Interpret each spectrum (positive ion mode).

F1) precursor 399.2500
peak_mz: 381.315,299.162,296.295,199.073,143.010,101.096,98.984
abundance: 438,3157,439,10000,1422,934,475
assignment: -,C12H28O6P+,-,C6H16O5P+,C2H8O5P+,C6H13O+,H4O4P+
What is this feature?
C18H39O7P, [M+H]+: Tri(butoxyethyl)phosphate or an isomer (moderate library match). C(C)CCOCCOP(=O)(OCCOCCCC)OCCOCCCC. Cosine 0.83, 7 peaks. RT = 33.6 min

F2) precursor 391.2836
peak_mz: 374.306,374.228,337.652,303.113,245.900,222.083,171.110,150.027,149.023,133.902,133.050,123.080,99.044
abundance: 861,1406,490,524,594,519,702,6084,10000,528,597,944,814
assignment: -,-,-,-,-,-,-,-,C8H5O3+,-,-,C8H11O+,C5H7O2+
Identity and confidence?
The ion is C24H39O4+. Likely class: Benzene and substituted derivatives. RT = 33.8 min.
Chance of each structure for C24H38O4 [M+H]+: 7% Dioctyl Phthalate, CCCCCCCCOC(=O)c1ccccc1C(=O)OCCCCCCCC | 6% Diisooctyl phthalate, CC(C)CCCCCOC(=O)c1ccccc1C(=O)OCCCCCC(C)C | 5% Di-n-2-propylpentylphthalate, CCCC(CCC)COC(=O)c1ccccc1C(=O)OCC(CCC)CCC | 82% something else

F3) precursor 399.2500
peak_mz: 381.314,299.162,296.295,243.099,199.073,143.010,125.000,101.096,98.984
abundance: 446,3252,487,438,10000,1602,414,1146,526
assignment: -,C12H28O6P+,-,C8H20O6P+,C6H16O5P+,C2H8O5P+,C2H6O4P+,C6H13O+,H4O4P+
What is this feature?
Tentative: Tri(butoxyethyl)phosphate (C18H39O7P, [M+H]+), C(COCCCC)OP(=O)(OCCOCCCC)OCCOCCCC, or a close isomer. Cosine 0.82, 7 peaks. RT = 33.2 min

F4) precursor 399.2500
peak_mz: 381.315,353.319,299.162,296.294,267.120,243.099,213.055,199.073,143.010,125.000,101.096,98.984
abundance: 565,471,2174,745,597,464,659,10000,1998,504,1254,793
assignment: -,-,C12H28O6P+,-,-,C8H20O6P+,-,C6H16O5P+,C2H8O5P+,C2H6O4P+,C6H13O+,H4O4P+
Identity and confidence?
Formula C18H39O7P, ion [M+H]+. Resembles Tri(butoxyethyl)phosphate (CCCCOCCOP(=O)(OCCOCCCC)OCCOCCCC) but not peak for peak; possibly an isomer. Compound class: Organic acids and derivatives / Organic phosphoric acids and derivatives. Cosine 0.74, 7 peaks. RT = 34.0 min

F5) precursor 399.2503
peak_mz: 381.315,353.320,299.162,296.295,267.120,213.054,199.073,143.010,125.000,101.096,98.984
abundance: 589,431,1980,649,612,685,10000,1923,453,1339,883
assignment: -,-,C12H28O6P+,-,-,-,C6H16O5P+,C2H8O5P+,C2H6O4P+,C6H13O+,H4O4P+
What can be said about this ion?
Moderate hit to Tri(butoxyethyl)phosphate, CCCCOCCOP(=O)(OCCOCCCC)OCCOCCCC; C18H39O7P as [M+H]+. The formula is firmer than the structure. Belongs to Organic phosphoric acids and derivatives. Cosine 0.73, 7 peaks. RT = 33.4 min

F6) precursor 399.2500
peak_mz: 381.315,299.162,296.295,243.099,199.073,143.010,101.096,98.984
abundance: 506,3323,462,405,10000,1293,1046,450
assignment: -,C12H28O6P+,-,C8H20O6P+,C6H16O5P+,C2H8O5P+,C6H13O+,H4O4P+
What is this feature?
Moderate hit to Tri(butoxyethyl)phosphate, CCCCOCCOP(=O)(OCCOCCCC)OCCOCCCC; C18H39O7P as [M+H]+. The formula is firmer than the structure. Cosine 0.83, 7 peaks. RT = 33.7 min

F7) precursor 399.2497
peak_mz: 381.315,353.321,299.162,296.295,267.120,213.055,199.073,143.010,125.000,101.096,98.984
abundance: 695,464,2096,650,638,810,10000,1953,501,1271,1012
assignment: -,-,C12H28O6P+,-,-,-,C6H16O5P+,C2H8O5P+,C2H6O4P+,C6H13O+,H4O4P+
Identity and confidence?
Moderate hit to Tri(butoxyethyl)phosphate, CCCCOCCOP(=O)(OCCOCCCC)OCCOCCCC; C18H39O7P as [M+H]+. The formula is firmer than the structure. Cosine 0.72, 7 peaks. RT = 31.9 min

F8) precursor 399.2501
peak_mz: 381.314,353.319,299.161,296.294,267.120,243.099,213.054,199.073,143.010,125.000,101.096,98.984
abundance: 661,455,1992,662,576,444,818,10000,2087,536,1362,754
assignment: -,-,C12H28O6P+,-,-,C8H20O6P+,-,C6H16O5P+,C2H8O5P+,C2H6O4P+,-,-
What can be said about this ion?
Level 3: C18H39O7P | [M+H]+ | Tri(butoxyethyl)phosphate or isomer | C(CCC)OCCOP(=O)(OCCOCCCC)OCCOCCCC. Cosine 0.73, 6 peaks. RT = 32.9 min

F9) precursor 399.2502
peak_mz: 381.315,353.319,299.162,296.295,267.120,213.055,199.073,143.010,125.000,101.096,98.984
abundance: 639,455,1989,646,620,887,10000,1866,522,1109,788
assignment: -,-,C12H28O6P+,-,-,-,C6H16O5P+,C2H8O5P+,C2H6O4P+,C6H13O+,H4O4P+
What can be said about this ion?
Tentative: Tri(butoxyethyl)phosphate (C18H39O7P, [M+H]+), CCCCOCCOP(=O)(OCCOCCCC)OCCOCCCC, or a close isomer. Belongs to Organic acids and derivatives > Organic phosphoric acids and derivatives. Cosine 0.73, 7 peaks. RT = 32.6 min

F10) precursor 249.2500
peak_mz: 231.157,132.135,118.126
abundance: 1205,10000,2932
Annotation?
Not annotated. RT = 32.3 min

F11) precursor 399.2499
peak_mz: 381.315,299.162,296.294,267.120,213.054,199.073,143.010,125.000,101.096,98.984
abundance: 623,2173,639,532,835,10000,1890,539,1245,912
assignment: -,C12H28O6P+,-,-,-,C6H16O5P+,C2H8O5P+,C2H6O4P+,C6H13O+,H4O4P+
What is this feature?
Level 3: C18H39O7P | [M+H]+ | Tri(butoxyethyl)phosphate or isomer | C(C)CCOCCOP(=O)(OCCOCCCC)OCCOCCCC. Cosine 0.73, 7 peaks. RT = 31.8 min

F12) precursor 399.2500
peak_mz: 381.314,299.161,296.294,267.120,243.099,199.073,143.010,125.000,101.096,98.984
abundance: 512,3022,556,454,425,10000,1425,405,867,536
assignment: -,C12H28O6P+,-,-,C8H20O6P+,C6H16O5P+,C2H8O5P+,C2H6O4P+,C6H13O+,H4O4P+
Annotation?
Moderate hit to Tri(butoxyethyl)phosphate, CCCCOCCOP(=O)(OCCOCCCC)OCCOCCCC; C18H39O7P as [M+H]+. The formula is firmer than the structure. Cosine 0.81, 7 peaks. RT = 32.1 min

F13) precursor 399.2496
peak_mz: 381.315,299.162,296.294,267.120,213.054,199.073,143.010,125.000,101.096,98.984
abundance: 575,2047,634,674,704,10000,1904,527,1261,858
assignment: -,C12H28O6P+,-,-,-,C6H16O5P+,C2H8O5P+,C2H6O4P+,C6H13O+,H4O4P+
Identity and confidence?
Tentative: Tri(butoxyethyl)phosphate (C18H39O7P, [M+H]+), O(CCOCCCC)P(=O)(OCCOCCCC)OCCOCCCC, or a close isomer. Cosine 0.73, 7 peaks. RT = 33.1 min

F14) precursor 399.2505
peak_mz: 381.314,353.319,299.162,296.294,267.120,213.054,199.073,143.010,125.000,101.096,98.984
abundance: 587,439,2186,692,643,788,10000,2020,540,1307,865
assignment: -,-,C12H28O6P+,-,-,-,C6H16O5P+,C2H8O5P+,C2H6O4P+,C6H13O+,H4O4P+
Best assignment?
[M+H]+ of C18H39O7P. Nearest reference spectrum Tri(butoxyethyl)phosphate, CCCCOCCOP(=O)(OCCOCCCC)OCCOCCCC; the fit is partial, so an isomer is as likely. Class: Organic acids and derivatives / Organic phosphoric acids and derivatives. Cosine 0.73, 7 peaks. RT = 33.9 min

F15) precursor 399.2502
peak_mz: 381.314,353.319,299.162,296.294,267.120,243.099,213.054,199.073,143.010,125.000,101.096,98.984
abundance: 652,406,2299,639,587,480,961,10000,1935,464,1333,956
assignment: -,-,C12H28O6P+,-,-,C8H20O6P+,-,C6H16O5P+,C2H8O5P+,C2H6O4P+,C6H13O+,H4O4P+
What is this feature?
Tentative: Tri(butoxyethyl)phosphate (C18H39O7P, [M+H]+), CCCCOCCOP(=O)(OCCOCCCC)OCCOCCCC, or a close isomer. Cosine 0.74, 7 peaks. RT = 32.4 min

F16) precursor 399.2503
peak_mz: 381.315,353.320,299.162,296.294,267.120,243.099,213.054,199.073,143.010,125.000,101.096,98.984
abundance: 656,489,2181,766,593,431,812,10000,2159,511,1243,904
assignment: -,-,C12H28O6P+,-,-,C8H20O6P+,-,C6H16O5P+,C2H8O5P+,C2H6O4P+,C6H13O+,H4O4P+
What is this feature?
Tentative: Tri(butoxyethyl)phosphate (C18H39O7P, [M+H]+), CCCCOCCOP(=O)(OCCOCCCC)OCCOCCCC, or a close isomer. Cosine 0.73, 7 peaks. RT = 32.3 min

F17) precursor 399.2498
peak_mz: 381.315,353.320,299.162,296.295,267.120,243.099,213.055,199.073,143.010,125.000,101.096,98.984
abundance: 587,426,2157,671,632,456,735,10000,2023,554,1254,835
assignment: -,-,C12H28O6P+,-,-,C8H20O6P+,-,C6H16O5P+,C2H8O5P+,C2H6O4P+,C6H13O+,H4O4P+
Identity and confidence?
Level 3: C18H39O7P | [M+H]+ | Tri(butoxyethyl)phosphate or isomer | CCCCOCCOP(=O)(OCCOCCCC)OCCOCCCC. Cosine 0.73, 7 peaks. RT = 32.8 min

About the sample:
Organism: Homo sapiens
Mass spectrometer: LTQ Velos ETD
Method: LC-MS/MS lipidomics, positive mode
Material: blood plasma
Project: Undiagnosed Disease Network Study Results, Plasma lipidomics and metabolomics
